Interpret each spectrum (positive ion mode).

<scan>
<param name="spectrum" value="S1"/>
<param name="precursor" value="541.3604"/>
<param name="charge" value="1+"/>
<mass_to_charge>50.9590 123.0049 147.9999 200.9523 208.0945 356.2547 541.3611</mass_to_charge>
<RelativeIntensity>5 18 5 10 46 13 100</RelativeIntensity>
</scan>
No annotation. Observed at 14.7 min.

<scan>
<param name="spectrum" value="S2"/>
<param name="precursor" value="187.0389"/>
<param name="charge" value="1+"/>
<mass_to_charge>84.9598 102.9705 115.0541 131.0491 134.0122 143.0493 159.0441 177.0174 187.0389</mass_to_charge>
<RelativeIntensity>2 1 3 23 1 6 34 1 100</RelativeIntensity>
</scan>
Composition C11H7O3+; not identified further. Class: Coumarins and derivatives. Confidence 1.00. Observed at 11.3 min.
Annotated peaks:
  m/z 115.0541 C9H7+
  m/z 131.0491 C9H7O+
  m/z 143.0493 C10H7O+
  m/z 159.0441 C10H7O2+
  m/z 187.0389 C11H7O3+ (precursor)

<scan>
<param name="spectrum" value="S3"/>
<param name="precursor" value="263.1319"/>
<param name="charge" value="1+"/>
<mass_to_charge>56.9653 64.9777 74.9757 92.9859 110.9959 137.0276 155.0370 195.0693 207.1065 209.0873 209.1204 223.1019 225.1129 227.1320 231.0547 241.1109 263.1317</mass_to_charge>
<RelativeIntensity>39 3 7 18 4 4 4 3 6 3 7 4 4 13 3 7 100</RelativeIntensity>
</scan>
Not annotated. Observed at 12.8 min.

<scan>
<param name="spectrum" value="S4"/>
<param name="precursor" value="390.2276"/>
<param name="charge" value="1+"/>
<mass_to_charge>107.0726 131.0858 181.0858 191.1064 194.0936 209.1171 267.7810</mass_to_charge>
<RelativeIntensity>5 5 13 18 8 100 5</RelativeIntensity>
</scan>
Composition C22H32NO5+; not identified further. Confidence 0.99. Observed at 11.8 min.
Annotated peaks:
  m/z 131.0858 C10H11+
  m/z 181.0858 C10H13O3+
  m/z 191.1064 C12H15O2+
  m/z 209.1171 C12H17O3+

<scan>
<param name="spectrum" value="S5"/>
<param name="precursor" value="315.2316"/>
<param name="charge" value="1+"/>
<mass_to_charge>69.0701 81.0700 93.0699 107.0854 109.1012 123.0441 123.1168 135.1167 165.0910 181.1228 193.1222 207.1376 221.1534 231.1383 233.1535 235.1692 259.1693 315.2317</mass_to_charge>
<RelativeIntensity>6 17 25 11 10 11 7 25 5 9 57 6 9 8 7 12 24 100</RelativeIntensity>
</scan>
Likely formula C21H30O2 ([M+H]+, ion C21H31O2+). Confidence 0.94. Observed at 14.6 min.
Chance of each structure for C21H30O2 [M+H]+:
  delta9-Tetrahydrocannabinol, CCCCCc1cc(O)c2c(c1)OC(C)(C)C1CCC(C)=CC21: 21%
  Cannabidiol, C=C(C)C1CCC(C)=CC1c1c(O)cc(CCCCC)cc1O: 19%
  Isotetrahydrocannabinol, C=C(C)C1CCC2(C)CC1c1c(O)cc(CCCCC)cc1O2: 4%
  C=C(C)C1CCC=C(C)C1c1c(O)cc(CCCCC)cc1O: 4%
  CC=CC1CCC(C)=CC1c1c(O)cc(CCCCC)cc1O: 4%
  something else: 48%
Annotated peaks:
  m/z 69.0701 C5H9+
  m/z 81.0700 C6H9+
  m/z 93.0699 C7H9+
  m/z 107.0854 C8H11+
  m/z 109.1012 C8H13+
  m/z 123.0441 C7H7O2+
  m/z 123.1168 C9H15+
  m/z 135.1167 C10H15+
  m/z 165.0910 C10H13O2+
  m/z 181.1228 C11H17O2+
  m/z 193.1222 C12H17O2+
  m/z 207.1376 C13H19O2+
  m/z 221.1534 C14H21O2+
  m/z 231.1383 C15H19O2+
  m/z 233.1535 C15H21O2+
  m/z 235.1692 C15H23O2+
  m/z 259.1693 C17H23O2+
  m/z 315.2317 C21H31O2+ (precursor)

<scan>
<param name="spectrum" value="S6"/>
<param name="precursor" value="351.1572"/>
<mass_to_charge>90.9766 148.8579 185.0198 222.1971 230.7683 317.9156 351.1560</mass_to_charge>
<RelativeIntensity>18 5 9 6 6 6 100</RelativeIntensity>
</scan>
Unassigned. Observed at 11.4 min.

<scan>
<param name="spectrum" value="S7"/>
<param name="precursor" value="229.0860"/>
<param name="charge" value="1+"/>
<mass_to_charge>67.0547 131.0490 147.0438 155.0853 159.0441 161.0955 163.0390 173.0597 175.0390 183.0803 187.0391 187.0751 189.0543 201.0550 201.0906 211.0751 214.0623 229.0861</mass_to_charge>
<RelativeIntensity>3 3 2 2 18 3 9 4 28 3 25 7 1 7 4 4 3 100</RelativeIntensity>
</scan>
Likely formula C14H12O3 ([M+H]+, ion C14H13O3+). Confidence 0.94. Observed at 11.3 min.
Chance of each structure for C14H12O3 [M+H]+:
  Seselin, CC1(C)C=Cc2c(ccc3ccc(=O)oc23)O1: 11%
  Xanthyletin, CC1(C)C=Cc2cc3ccc(=O)oc3cc2O1: 11%
  something else: 78%
Annotated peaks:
  m/z 67.0547 C5H7+
  m/z 131.0490 C9H7O+
  m/z 147.0438 C9H7O2+
  m/z 155.0853 C12H11+
  m/z 159.0441 C10H7O2+
  m/z 163.0390 C9H7O3+
  m/z 173.0597 C11H9O2+
  m/z 175.0390 C10H7O3+
  m/z 183.0803 C13H11O+
  m/z 187.0391 C11H7O3+
  m/z 187.0751 C12H11O2+
  m/z 189.0543 C11H9O3+
  m/z 201.0550 C12H9O3+
  m/z 201.0906 C13H13O2+
  m/z 211.0751 C14H11O2+
  m/z 229.0861 C14H13O3+ (precursor)

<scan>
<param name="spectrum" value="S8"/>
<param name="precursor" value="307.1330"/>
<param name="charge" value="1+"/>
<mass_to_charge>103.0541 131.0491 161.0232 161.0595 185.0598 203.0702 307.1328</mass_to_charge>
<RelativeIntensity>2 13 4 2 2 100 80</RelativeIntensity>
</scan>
Putatively lonchocarpin (C20H18O3, [M+H]+): c1(C=CC(=O)c2ccc3c(c2O)C=CC(C)(C)O3)ccccc1. Compound class: Phenylpropanoids and polyketides > Linear 1,3-diarylpropanoids. Observed at 12.8 min.
Annotated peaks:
  m/z 103.0541 C8H7+
  m/z 131.0491 C9H7O+
  m/z 161.0232 C9H5O3+
  m/z 161.0595 C10H9O2+
  m/z 185.0598 C12H9O2+
  m/z 203.0702 C12H11O3+
  m/z 307.1328 C20H19O3+ (precursor)

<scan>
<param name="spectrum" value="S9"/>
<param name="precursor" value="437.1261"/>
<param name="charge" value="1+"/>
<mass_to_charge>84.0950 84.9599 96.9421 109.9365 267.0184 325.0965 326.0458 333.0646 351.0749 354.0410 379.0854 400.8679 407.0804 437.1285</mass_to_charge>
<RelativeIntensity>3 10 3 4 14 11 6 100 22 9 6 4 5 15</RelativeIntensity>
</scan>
Not annotated. Observed at 12.7 min.

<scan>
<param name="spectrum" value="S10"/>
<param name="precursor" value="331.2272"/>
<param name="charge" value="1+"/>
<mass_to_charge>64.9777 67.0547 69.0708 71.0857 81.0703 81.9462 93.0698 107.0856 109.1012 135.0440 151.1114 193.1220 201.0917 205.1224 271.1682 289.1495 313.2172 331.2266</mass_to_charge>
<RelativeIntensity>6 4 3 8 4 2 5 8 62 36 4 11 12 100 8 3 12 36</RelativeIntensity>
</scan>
Composition C21H31O3+; not identified further. Confidence 1.00. Observed at 13.1 min.
Annotated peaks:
  m/z 67.0547 C5H7+
  m/z 71.0857 C5H11+
  m/z 93.0698 C7H9+
  m/z 107.0856 C8H11+
  m/z 109.1012 C8H13+
  m/z 135.0440 C8H7O2+
  m/z 151.1114 C10H15O+
  m/z 193.1220 C12H17O2+
  m/z 201.0917 C13H13O2+
  m/z 205.1224 C13H17O2+
  m/z 271.1682 C18H23O2+
  m/z 313.2172 C21H29O2+
  m/z 331.2266 C21H31O3+ (precursor)

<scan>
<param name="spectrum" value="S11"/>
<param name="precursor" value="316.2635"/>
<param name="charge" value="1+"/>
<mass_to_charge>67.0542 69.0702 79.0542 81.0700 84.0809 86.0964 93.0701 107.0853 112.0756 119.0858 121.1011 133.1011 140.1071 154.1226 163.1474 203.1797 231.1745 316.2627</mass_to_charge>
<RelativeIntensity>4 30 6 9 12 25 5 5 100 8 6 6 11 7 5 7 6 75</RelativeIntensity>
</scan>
Composition C21H34NO+; not identified further. Class: Piperidines. Confidence 0.98. Observed at 11.8 min.
Annotated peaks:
  m/z 67.0542 C5H7+
  m/z 69.0702 C5H9+
  m/z 79.0542 C6H7+
  m/z 81.0700 C6H9+
  m/z 84.0809 C5H10N+
  m/z 86.0964 C5H12N+
  m/z 93.0701 C7H9+
  m/z 107.0853 C8H11+
  m/z 112.0756 C6H10NO+
  m/z 119.0858 C9H11+
  m/z 121.1011 C9H13+
  m/z 133.1011 C10H13+
  m/z 140.1071 C8H14NO+
  m/z 154.1226 C9H16NO+
  m/z 163.1474 C12H19+
  m/z 203.1797 C15H23+
  m/z 231.1745 C16H23O+
  m/z 316.2627 C21H34NO+ (precursor)

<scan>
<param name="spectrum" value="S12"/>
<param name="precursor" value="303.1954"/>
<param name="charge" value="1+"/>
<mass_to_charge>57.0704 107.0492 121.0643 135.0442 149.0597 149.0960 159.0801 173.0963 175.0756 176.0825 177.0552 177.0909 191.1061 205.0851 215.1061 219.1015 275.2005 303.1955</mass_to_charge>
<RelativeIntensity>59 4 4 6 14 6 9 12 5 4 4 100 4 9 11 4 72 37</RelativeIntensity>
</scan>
Composition C19H27O3+; not identified further. Confidence 0.99. Observed at 14.7 min.
Annotated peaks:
  m/z 57.0704 C4H9+
  m/z 121.0643 C8H9O+
  m/z 135.0442 C8H7O2+
  m/z 149.0597 C9H9O2+
  m/z 149.0960 C10H13O+
  m/z 159.0801 C11H11O+
  m/z 173.0963 C12H13O+
  m/z 175.0756 C11H11O2+
  m/z 177.0552 C10H9O3+
  m/z 177.0909 C11H13O2+
  m/z 191.1061 C12H15O2+
  m/z 205.0851 C12H13O3+
  m/z 215.1061 C14H15O2+
  m/z 275.2005 C18H27O2+
  m/z 303.1955 C19H27O3+ (precursor)

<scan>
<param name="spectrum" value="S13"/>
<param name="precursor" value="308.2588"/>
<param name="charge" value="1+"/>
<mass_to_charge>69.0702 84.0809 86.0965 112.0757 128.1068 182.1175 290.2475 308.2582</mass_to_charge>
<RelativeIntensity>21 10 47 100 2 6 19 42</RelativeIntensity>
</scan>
Likely formula C19H33NO2 ([M+H]+, ion C19H34NO2+). Confidence 0.71. Observed at 14.0 min.
Annotated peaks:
  m/z 69.0702 C5H9+
  m/z 84.0809 C5H10N+
  m/z 86.0965 C5H12N+
  m/z 112.0757 C6H10NO+
  m/z 182.1175 C10H16NO2+
  m/z 290.2475 C19H32NO+
  m/z 308.2582 C19H34NO2+ (precursor)

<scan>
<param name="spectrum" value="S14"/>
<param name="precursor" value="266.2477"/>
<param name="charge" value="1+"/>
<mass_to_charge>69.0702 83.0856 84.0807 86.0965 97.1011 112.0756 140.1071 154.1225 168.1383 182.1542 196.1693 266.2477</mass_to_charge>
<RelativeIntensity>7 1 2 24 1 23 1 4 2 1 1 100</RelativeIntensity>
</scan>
Composition C17H32NO+; not identified further. Class: Piperidines. Confidence 0.99. Observed at 14.7 min.
Annotated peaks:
  m/z 69.0702 C5H9+
  m/z 84.0807 C5H10N+
  m/z 86.0965 C5H12N+
  m/z 112.0756 C6H10NO+
  m/z 154.1225 C9H16NO+
  m/z 168.1383 C10H18NO+
  m/z 182.1542 C11H20NO+
  m/z 266.2477 C17H32NO+ (precursor)

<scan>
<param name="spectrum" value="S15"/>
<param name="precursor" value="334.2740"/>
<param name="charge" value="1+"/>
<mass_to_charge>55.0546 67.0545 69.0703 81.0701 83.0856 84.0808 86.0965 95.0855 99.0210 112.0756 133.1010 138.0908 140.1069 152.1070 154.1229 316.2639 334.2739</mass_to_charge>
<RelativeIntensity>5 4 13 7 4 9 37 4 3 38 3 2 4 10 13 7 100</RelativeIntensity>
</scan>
Composition C21H36NO2+; not identified further. Confidence 0.98. Observed at 11.3 min.
Annotated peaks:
  m/z 55.0546 C4H7+
  m/z 67.0545 C5H7+
  m/z 69.0703 C5H9+
  m/z 81.0701 C6H9+
  m/z 83.0856 C6H11+
  m/z 84.0808 C5H10N+
  m/z 86.0965 C5H12N+
  m/z 95.0855 C7H11+
  m/z 112.0756 C6H10NO+
  m/z 133.1010 C10H13+
  m/z 138.0908 C8H12NO+
  m/z 140.1069 C8H14NO+
  m/z 152.1070 C9H14NO+
  m/z 154.1229 C9H16NO+
  m/z 316.2639 C21H34NO+
  m/z 334.2739 C21H36NO2+ (precursor)

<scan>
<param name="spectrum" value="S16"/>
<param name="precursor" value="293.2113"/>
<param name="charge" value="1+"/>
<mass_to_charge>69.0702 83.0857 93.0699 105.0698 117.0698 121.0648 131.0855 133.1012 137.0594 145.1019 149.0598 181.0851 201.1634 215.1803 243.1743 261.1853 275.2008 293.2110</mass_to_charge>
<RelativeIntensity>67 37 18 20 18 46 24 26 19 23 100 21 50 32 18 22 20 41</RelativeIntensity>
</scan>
Composition C18H29O3+; not identified further. Confidence 0.99. Observed at 12.5 min.
Annotated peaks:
  m/z 69.0702 C5H9+
  m/z 83.0857 C6H11+
  m/z 93.0699 C7H9+
  m/z 105.0698 C8H9+
  m/z 117.0698 C9H9+
  m/z 121.0648 C8H9O+
  m/z 131.0855 C10H11+
  m/z 133.1012 C10H13+
  m/z 137.0594 C8H9O2+
  m/z 145.1019 C11H13+
  m/z 149.0598 C9H9O2+
  m/z 181.0851 C10H13O3+
  m/z 201.1634 C15H21+
  m/z 215.1803 C16H23+
  m/z 243.1743 C17H23O+
  m/z 261.1853 C17H25O2+
  m/z 275.2008 C18H27O2+
  m/z 293.2110 C18H29O3+ (precursor)

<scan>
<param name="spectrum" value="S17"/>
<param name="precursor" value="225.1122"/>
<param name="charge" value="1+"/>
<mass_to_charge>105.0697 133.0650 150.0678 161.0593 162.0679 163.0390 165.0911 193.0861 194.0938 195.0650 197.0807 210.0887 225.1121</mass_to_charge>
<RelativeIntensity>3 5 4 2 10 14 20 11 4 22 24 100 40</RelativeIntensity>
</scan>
Level 3: related to the [M+H]+ ion of Dillapiole, C=CCc1cc2c(c(OC)c1OC)OCO2, with +H2 (+2.0157 Da). Likely C12H16O4, observed as [M+H]+. The link is tentative. Observed at 11.5 min.
Annotated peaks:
  m/z 105.0697 C8H9+
  m/z 133.0650 C9H9O+
  m/z 161.0593 C10H9O2+
  m/z 163.0390 C9H7O3+
  m/z 165.0911 C10H13O2+
  m/z 193.0861 C11H13O3+
  m/z 195.0650 C10H11O4+
  m/z 197.0807 C10H13O4+
  m/z 210.0887 C11H14O4+•
  m/z 225.1121 C12H17O4+ (precursor)

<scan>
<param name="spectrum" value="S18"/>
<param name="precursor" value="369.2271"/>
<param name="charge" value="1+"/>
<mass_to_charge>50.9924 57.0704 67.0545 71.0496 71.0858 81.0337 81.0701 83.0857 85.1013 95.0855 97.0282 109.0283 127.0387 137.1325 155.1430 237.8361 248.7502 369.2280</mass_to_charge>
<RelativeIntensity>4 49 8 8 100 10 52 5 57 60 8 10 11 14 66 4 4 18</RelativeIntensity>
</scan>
Ion formula probably C20H33O6+. Confidence 0.66. Observed at 14.6 min.
Annotated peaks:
  m/z 57.0704 C4H9+
  m/z 67.0545 C5H7+
  m/z 71.0496 C4H7O+
  m/z 71.0858 C5H11+
  m/z 81.0337 C5H5O+
  m/z 81.0701 C6H9+
  m/z 83.0857 C6H11+
  m/z 85.1013 C6H13+
  m/z 95.0855 C7H11+
  m/z 97.0282 C5H5O2+
  m/z 109.0283 C6H5O2+
  m/z 127.0387 C6H7O3+
  m/z 137.1325 C10H17+
  m/z 155.1430 C10H19O+
  m/z 369.2280 C20H33O6+ (precursor)

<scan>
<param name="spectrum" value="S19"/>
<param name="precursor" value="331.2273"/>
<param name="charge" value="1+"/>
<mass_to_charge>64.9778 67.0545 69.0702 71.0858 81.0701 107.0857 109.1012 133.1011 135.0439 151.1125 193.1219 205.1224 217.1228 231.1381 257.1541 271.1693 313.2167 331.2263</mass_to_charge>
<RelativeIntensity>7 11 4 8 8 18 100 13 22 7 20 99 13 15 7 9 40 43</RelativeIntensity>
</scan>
Composition C21H31O3+; not identified further. Confidence 1.00. Observed at 11.4 min.
Annotated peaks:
  m/z 67.0545 C5H7+
  m/z 69.0702 C5H9+
  m/z 71.0858 C5H11+
  m/z 81.0701 C6H9+
  m/z 107.0857 C8H11+
  m/z 109.1012 C8H13+
  m/z 133.1011 C10H13+
  m/z 135.0439 C8H7O2+
  m/z 151.1125 C10H15O+
  m/z 193.1219 C12H17O2+
  m/z 205.1224 C13H17O2+
  m/z 217.1228 C14H17O2+
  m/z 231.1381 C15H19O2+
  m/z 257.1541 C17H21O2+
  m/z 271.1693 C18H23O2+
  m/z 313.2167 C21H29O2+
  m/z 331.2263 C21H31O3+ (precursor)

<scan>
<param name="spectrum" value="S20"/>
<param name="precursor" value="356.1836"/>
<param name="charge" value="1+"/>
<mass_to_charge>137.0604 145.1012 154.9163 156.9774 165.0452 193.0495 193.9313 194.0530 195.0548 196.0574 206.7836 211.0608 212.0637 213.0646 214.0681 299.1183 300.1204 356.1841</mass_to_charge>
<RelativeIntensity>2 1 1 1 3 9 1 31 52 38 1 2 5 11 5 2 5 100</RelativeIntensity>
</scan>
No confident match or formula. Observed at 12.6 min.

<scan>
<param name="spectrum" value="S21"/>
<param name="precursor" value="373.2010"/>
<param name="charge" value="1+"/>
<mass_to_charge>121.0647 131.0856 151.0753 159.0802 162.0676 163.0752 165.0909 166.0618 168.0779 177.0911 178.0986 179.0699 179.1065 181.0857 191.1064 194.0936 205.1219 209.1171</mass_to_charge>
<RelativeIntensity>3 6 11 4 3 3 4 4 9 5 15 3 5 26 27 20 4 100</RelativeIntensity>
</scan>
C22H28O5, [M+H]+: C=CCc1ccc(OC(C)Cc2cc(OC)c(OC)c(OC)c2)c(OC)c1 or an isomer (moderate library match). (Benzenoids > Benzene and substituted derivatives). Observed at 11.7 min.
Annotated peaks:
  m/z 121.0647 C8H9O+
  m/z 151.0753 C9H11O2+
  m/z 163.0752 C10H11O2+
  m/z 177.0911 C11H13O2+
  m/z 178.0986 C11H14O2+•
  m/z 179.0699 C10H11O3+
  m/z 179.1065 C11H15O2+
  m/z 181.0857 C10H13O3+
  m/z 194.0936 C11H14O3+•
  m/z 209.1171 C12H17O3+

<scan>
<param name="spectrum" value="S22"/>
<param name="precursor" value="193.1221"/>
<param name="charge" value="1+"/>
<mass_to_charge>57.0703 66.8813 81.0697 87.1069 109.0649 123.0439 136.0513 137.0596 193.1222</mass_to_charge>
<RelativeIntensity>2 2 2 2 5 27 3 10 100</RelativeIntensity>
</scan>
Composition C12H17O2+; not identified further. Confidence 1.00. Observed at 14.7 min.
Annotated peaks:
  m/z 57.0703 C4H9+
  m/z 81.0697 C6H9+
  m/z 109.0649 C7H9O+
  m/z 123.0439 C7H7O2+
  m/z 137.0596 C8H9O2+
  m/z 193.1222 C12H17O2+ (precursor)

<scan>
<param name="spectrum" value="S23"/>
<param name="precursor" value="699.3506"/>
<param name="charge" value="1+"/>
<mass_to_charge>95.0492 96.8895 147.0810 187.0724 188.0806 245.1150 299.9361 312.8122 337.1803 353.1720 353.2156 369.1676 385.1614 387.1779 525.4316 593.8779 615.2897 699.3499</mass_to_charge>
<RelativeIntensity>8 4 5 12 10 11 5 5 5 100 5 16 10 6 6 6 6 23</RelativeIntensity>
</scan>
Unassigned. Observed at 12.5 min.

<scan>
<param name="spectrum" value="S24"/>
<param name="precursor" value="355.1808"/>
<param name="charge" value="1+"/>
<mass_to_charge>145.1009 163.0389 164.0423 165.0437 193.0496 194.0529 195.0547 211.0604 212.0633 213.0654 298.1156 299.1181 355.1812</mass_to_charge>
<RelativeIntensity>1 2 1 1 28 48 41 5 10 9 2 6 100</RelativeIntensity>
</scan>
Unassigned. Observed at 12.7 min.

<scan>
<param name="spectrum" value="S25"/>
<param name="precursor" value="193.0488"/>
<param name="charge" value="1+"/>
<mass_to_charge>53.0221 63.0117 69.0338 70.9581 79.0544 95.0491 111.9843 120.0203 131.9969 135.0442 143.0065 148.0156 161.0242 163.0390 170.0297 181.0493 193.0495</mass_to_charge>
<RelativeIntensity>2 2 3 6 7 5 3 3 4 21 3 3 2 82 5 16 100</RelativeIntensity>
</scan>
Composition C10H9O4+; not identified further. Confidence 1.00. Observed at 12.6 min.
Annotated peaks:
  m/z 79.0544 C6H7+
  m/z 95.0491 C6H7O+
  m/z 135.0442 C8H7O2+
  m/z 163.0390 C9H7O3+
  m/z 193.0495 C10H9O4+ (precursor)

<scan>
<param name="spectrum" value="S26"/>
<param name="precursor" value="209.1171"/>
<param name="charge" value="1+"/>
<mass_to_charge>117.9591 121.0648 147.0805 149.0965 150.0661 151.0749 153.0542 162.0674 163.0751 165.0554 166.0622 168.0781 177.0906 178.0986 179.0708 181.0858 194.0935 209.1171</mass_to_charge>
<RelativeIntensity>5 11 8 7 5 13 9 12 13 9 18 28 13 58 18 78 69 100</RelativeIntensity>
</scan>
Composition C12H17O3+; not identified further. Confidence 1.00. Observed at 11.8 min.
Chance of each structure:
  alpha-Asarone, CC=Cc1cc(OC)c(OC)cc1OC as [M+H]+: 6%
  Isoelemicin, CC=Cc1cc(OC)c(OC)c(OC)c1 as [M+H]+: 6%
  1-(3,4,5-trimethoxyphenyl)propan-2-ol, COc1cc(CC(C)O)cc(OC)c1OC as [M+H-H2O]+ (in silico): 3%
  something else: 85%
Annotated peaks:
  m/z 121.0648 C8H9O+
  m/z 147.0805 C10H11O+
  m/z 149.0965 C10H13O+
  m/z 151.0749 C9H11O2+
  m/z 153.0542 C8H9O3+
  m/z 162.0674 C10H10O2+•
  m/z 163.0751 C10H11O2+
  m/z 165.0554 C9H9O3+
  m/z 166.0622 C9H10O3+•
  m/z 168.0781 C9H12O3+•
  m/z 177.0906 C11H13O2+
  m/z 178.0986 C11H14O2+•
  m/z 179.0708 C10H11O3+
  m/z 181.0858 C10H13O3+
  m/z 194.0935 C11H14O3+•
  m/z 209.1171 C12H17O3+ (precursor)

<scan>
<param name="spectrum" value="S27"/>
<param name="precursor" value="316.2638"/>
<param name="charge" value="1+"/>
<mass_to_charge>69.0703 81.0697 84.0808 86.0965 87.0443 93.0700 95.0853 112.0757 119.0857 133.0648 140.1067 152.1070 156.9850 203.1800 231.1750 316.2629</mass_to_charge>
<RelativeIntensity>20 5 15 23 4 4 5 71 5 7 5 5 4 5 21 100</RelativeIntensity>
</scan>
Composition C21H34NO+; not identified further. Confidence 0.98. Observed at 12.6 min.
Annotated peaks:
  m/z 69.0703 C5H9+
  m/z 81.0697 C6H9+
  m/z 84.0808 C5H10N+
  m/z 86.0965 C5H12N+
  m/z 93.0700 C7H9+
  m/z 95.0853 C7H11+
  m/z 112.0757 C6H10NO+
  m/z 119.0857 C9H11+
  m/z 133.0648 C9H9O+
  m/z 140.1067 C8H14NO+
  m/z 152.1070 C9H14NO+
  m/z 203.1800 C15H23+
  m/z 231.1750 C16H23O+
  m/z 316.2629 C21H34NO+ (precursor)

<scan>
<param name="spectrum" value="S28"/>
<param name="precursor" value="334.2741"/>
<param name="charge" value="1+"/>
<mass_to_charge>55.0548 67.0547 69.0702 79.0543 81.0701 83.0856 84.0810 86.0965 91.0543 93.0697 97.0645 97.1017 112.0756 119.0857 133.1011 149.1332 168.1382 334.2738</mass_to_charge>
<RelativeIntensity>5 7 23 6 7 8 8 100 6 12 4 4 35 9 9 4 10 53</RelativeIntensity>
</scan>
Composition C21H36NO2+; not identified further. Confidence 0.98. Observed at 13.2 min.
Annotated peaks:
  m/z 55.0548 C4H7+
  m/z 67.0547 C5H7+
  m/z 69.0702 C5H9+
  m/z 79.0543 C6H7+
  m/z 81.0701 C6H9+
  m/z 83.0856 C6H11+
  m/z 84.0810 C5H10N+
  m/z 86.0965 C5H12N+
  m/z 91.0543 C7H7+
  m/z 93.0697 C7H9+
  m/z 97.0645 C6H9O+
  m/z 97.1017 C7H13+
  m/z 112.0756 C6H10NO+
  m/z 119.0857 C9H11+
  m/z 133.1011 C10H13+
  m/z 149.1332 C11H17+
  m/z 168.1382 C10H18NO+
  m/z 334.2738 C21H36NO2+ (precursor)

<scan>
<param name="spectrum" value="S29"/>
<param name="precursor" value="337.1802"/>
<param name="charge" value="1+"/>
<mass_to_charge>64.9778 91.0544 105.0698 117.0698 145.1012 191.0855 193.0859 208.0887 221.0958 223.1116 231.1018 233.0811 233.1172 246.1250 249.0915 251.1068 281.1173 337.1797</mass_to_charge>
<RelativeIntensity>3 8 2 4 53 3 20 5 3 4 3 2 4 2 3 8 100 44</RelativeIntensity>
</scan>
Ion formula probably C22H25O3+. Confidence 0.85. Observed at 13.4 min.
Annotated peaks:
  m/z 91.0544 C7H7+
  m/z 117.0698 C9H9+
  m/z 145.1012 C11H13+
  m/z 193.0859 C11H13O3+
  m/z 233.1172 C14H17O3+
  m/z 251.1068 C17H15O2+
  m/z 281.1173 C18H17O3+
  m/z 337.1797 C22H25O3+ (precursor)

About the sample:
Mass spectrometer: Q Exactive
Study design: A library of natural product samples arranged in multi-well plates was profiled by LC-MS/MS in positive mode on a Q Exactive for GNPS spectral library building. No treatment comparison is designed.
Preparation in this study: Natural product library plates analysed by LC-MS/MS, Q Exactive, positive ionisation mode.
This injection: method: Q Exactive, positive mode; material: natural product library plate
Data set: NIH NPAC ACONN Natural Products - Q-Exactive - Positive
